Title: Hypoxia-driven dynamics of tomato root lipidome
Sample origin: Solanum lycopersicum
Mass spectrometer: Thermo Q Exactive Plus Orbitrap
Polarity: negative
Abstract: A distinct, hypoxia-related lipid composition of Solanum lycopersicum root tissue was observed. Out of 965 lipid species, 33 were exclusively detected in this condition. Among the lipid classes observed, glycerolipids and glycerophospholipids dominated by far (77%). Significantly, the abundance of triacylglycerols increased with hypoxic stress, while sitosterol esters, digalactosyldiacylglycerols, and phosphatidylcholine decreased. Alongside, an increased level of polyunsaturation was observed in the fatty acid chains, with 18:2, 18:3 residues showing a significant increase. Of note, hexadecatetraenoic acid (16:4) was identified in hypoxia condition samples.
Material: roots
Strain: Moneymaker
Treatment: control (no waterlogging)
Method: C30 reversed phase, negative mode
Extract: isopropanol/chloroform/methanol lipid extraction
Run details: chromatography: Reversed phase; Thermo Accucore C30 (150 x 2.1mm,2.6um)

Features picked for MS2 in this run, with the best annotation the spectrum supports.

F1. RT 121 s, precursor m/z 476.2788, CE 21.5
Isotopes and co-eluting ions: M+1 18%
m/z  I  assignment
279.2330  100  C18H31O2-
476.2779  29  C23H43NO7P- precursor
Assignment: C23H43NO7P-; most likely C23H44NO7P as [M-H]-. No structure assigned. Likely class: Glycerophospholipids.

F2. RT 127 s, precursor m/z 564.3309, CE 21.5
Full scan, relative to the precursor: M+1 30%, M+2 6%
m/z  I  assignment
56.0356  6
279.2330  73  C18H31O2-
504.3098  100  C25H47NO7P- (C2H4O2 lost)
Assignment: lysophosphatidylcholine; LPC 18:2; C26H50NO7P; [M+HCOO]-.

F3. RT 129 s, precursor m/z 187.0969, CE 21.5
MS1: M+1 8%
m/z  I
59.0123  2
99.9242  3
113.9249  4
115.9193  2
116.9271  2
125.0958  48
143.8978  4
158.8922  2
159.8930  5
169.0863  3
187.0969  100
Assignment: Unknown.

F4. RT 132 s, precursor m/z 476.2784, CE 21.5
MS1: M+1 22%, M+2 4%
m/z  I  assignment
214.0482  3
279.2330  100  C18H31O2-
476.2784  30  C23H43NO7P- precursor
Assignment: C23H43NO7P-; most likely C23H44NO7P as [M-H]-. No structure assigned. Likely class: Glycerophospholipids.

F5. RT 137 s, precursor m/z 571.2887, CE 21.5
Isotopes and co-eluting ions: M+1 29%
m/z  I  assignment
55.0185  2  C3H3O-
69.9176  14
69.9218  3
124.0434  2
143.9886  2
152.9948  7  C3H6O5P-
206.2215  2
241.0113  5  C6H10O8P-
255.2328  6  C16H31O2-
291.8803  2
315.0489  5  C9H16O10P-
391.2255  5  C19H36O6P-
421.7784  2
423.0489  2
571.2891  100  C25H48O12P- precursor
Assignment: [M-H]- of LPI 16:0, C25H49O12P (rule-based lipid annotation).

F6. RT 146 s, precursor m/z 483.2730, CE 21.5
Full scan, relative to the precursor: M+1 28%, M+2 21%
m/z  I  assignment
71.0910  7
71.0955  4
71.0984  2
152.9950  5  C3H6O5P-
227.0326  5  C6H12O7P-
255.2328  36  C16H31O2-
342.8261  2
350.1264  2
483.2727  100  C22H44O9P- precursor
Assignment: LPG 16:0, C22H45O9P, [M-H]-; lysophosphatidylglycerol by its class-specific fragments.

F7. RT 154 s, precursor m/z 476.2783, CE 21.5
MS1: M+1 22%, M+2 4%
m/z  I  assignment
52.9209  5
196.0374  10  C5H11NO5P-
279.2330  100  C18H31O2-
476.2784  83  C23H43NO7P- precursor
Assignment: C23H43NO7P-; most likely C23H44NO7P as [M-H]-. No structure assigned. Likely class: Glycerophospholipids.

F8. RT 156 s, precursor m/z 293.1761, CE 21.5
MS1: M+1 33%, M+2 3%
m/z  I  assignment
71.0123  8
71.0865  4
200.8586  6
220.1466  10  C14H20O2-•
221.1542  60  C14H21O2- (C3H4O2 lost)
236.1051  100  C13H16O4-•
293.1761  46  C17H25O4- precursor
Assignment: The ion is C17H25O4-.

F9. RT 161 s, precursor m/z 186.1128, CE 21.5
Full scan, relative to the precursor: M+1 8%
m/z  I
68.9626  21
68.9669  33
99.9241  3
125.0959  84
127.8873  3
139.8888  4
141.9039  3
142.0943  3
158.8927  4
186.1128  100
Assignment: Unassigned.

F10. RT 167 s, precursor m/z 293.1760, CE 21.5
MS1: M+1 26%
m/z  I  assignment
71.0124  10
200.8584  6
220.1464  9
221.1542  67  C14H21O2- (C3H4O2 lost)
236.1051  100  C13H16O4-•
293.1766  42  C17H25O4- precursor
Assignment: The ion is C17H25O4-.

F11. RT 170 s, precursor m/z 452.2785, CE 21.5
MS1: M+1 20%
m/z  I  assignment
196.0378  9  C5H11NO5P-
255.2328  100  C16H31O2-
452.2784  82  C21H43NO7P- precursor
Assignment: [M-H]- of LPE 16:0, C21H44NO7P (rule-based lipid annotation). Branching and the place of the chain on the backbone are not determined.

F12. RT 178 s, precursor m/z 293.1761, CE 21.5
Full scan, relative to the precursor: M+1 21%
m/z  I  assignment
71.0124  7
71.0878  5
200.8585  7
220.1464  8
221.1543  64  C14H21O2- (C3H4O2 lost)
236.1051  100  C13H16O4-•
293.1764  45  C17H25O4- precursor
Assignment: C17H25O4-; most likely C17H26O4 as [M-H]-. No structure assigned.
Possible structures for C17H26O4 [M-H]- (probability): CC(C)(C)C1=CC(O)(CCC(=O)O)C=C(C(C)(C)C)C1=O, p=37% | CCOC(=O)C1=CC(O)(C(C)(C)C)C(=O)C(C(C)(C)C)=C1, p=4% | (3,5-ditert-butyl-4-hydroxyphenyl) 3-hydroxypropanoate, CC(C)(C)c1cc(OC(=O)CCO)cc(C(C)(C)C)c1O, p=4% | other, p=55%

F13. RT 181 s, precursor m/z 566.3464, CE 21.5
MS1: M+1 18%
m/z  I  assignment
71.0882  8
71.0934  8
71.0967  7
125.9574  3
259.0815  3
281.2488  59  C18H33O2-
339.0951  3
365.7678  3
380.6813  3
453.9137  3
506.3253  100  C25H49NO7P- (C2H4O2 lost)
Assignment: [M+HCOO]- of LPC 18:1, C26H52NO7P (rule-based lipid annotation).

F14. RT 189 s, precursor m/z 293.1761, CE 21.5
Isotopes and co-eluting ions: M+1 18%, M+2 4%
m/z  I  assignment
71.0123  8
200.8584  5
220.1462  7
221.1543  66  C14H21O2- (C3H4O2 lost)
236.1051  100  C13H16O4-•
293.1764  43  C17H25O4- precursor
Assignment: The ion is C17H25O4-.

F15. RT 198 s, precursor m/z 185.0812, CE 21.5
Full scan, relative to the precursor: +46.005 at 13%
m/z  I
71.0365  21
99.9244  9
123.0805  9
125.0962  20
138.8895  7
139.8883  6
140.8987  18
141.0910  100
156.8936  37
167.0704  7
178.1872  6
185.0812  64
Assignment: Unknown.

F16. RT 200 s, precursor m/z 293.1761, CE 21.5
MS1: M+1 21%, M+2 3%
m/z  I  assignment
71.0125  9
200.8583  7
220.1473  7
221.1543  65  C14H21O2- (C3H4O2 lost)
236.1051  100  C13H16O4-•
293.1764  45  C17H25O4- precursor
Assignment: The ion is C17H25O4-.

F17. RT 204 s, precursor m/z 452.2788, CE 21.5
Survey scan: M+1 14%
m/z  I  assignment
70.8867  4
196.0374  11  C5H11NO5P-
255.2327  100  C16H31O2-
275.0092  3
325.3955  5
379.1013  4
452.2784  92  C21H43NO7P- precursor
Assignment: [M-H]- of LPE 16:0, C21H44NO7P (rule-based lipid annotation).

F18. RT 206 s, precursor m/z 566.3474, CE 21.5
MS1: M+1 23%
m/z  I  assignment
70.9670  18
281.2490  32  C18H33O2-
506.3249  100  C25H49NO7P- (C2H4O2 lost)
507.7837  3
510.9067  3
Assignment: LPC 18:1, C26H52NO7P, [M+HCOO]-; lysophosphatidylcholine by its class-specific fragments.
